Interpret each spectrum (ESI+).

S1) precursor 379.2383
57.0704 (I=74) [C4H9+ (*CCCC)]; 71.0859 (I=129) [C5H11+]; 91.8926 (I=37); 105.0339 (I=61) [C7H5O+]; 204.0809 (I=25); 232.0761 (I=849); 250.0596 (I=33); 250.0867 (I=999) [C16H12NO2+ (*OC(=O)C(C#N)=C(c1ccccc1)c1ccccc1)]; 250.1133 (I=34); 297.9892 (I=20)
Best structure, with high confidence: Octocrylene, CCCCC(CC)COC(=O)C(C#N)=C(c1ccccc1)c1ccccc1 (C24H27NO2, [M+NH4]+). Class: Benzene and substituted derivatives. (p = 0.96). RT 6.5 min.
Structure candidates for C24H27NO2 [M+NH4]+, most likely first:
Octocrylene, CCCCC(CC)COC(=O)C(C#N)=C(c1ccccc1)c1ccccc1 (0.96)
other (0.04)

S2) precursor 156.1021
60.0448 (I=78) [C2H6NO+]; 72.9375 (I=80); 97.0649 (I=999) [C6H9O+]; 110.0714 (I=417); 113.9636 (I=61); 114.0913 (I=95) [C6H12NO+]; 114.1276 (I=58); 156.1021 (I=207) [precursor]
Ion formula C8H14NO2+; adduct and structure open. (p = 1.00). RT 10.2 min.

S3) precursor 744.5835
57.0704 (I=231) [C4H9+]; 71.0857 (I=246) [C5H11+]; 85.1013 (I=197) [C6H13+]; 87.0442 (I=100) [C4H7O2+]; 89.0598 (I=999) [C4H9O2+]; 91.8925 (I=86); 133.0860 (I=350) [C6H13O3+]; 177.1123 (I=103) [C8H17O4+]; 323.9615 (I=73); 474.0269 (I=61)
Likely formula C38H78O12 ([M+NH4]+, ion C38H82NO12+). Class: Organooxygen compounds. (p = 0.95). RT 7.0 min.
Structure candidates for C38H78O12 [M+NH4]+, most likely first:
CCCCCCCCCCCCCCCCOCCOCCOCCOCCOCCOCCOCCOCCOCCOCCOCCO (0.44)
other (0.56)

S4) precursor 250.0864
104.0498 (I=22); 105.0336 (I=263) [C7H5O+]; 157.0286 (I=16); 177.0700 (I=19); 203.0734 (I=31); 204.0810 (I=213) [C15H10N+]; 205.0768 (I=19); 222.0909 (I=56) [C15H12NO+]; 232.0760 (I=999) [C16H10NO+]; 250.0865 (I=248) [precursor]
Ion formula C16H12NO2+; adduct and structure open. (p = 1.00). RT 6.5 min.

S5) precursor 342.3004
90.0551 (I=999) [C3H8NO2+]; 91.8891 (I=112); 132.1021 (I=439) [C6H14NO2+]; 174.7868 (I=56); 203.1516 (I=60); 282.2439 (I=69) [C17H32NO2+]
Likely formula C20H39NO3 ([M+H]+, ion C20H40NO3+). Class: Carboxylic acids and derivatives. (p = 0.96). RT 6.8 min.

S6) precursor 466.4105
57.0704 (I=250) [C4H9+]; 71.0859 (I=294) [C5H11+]; 73.0653 (I=49) [C4H9O+]; 85.1014 (I=152) [C6H13+]; 89.0598 (I=999); 97.1014 (I=60) [C7H13+]; 133.0860 (I=526); 177.1124 (I=66); 239.1487 (I=197) [C10H23O6+]; 449.3845 (I=122) [C25H53O6+]
Likely formula C25H52O6 ([M+NH4]+, ion C25H56NO6+). Class: Organooxygen compounds. (p = 0.96). RT 6.8 min.
Structure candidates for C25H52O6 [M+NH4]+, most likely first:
CCCCCCCCCCCCCCCOCCOCCOCCOCCOCCO (0.30)
other (0.70)

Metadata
Organism: Homo sapiens
Instrument: Q Exactive
Study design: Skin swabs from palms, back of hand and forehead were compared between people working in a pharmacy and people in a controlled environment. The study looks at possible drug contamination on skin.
Material: skin swab
Dataset: Pharm vs Control Skin study
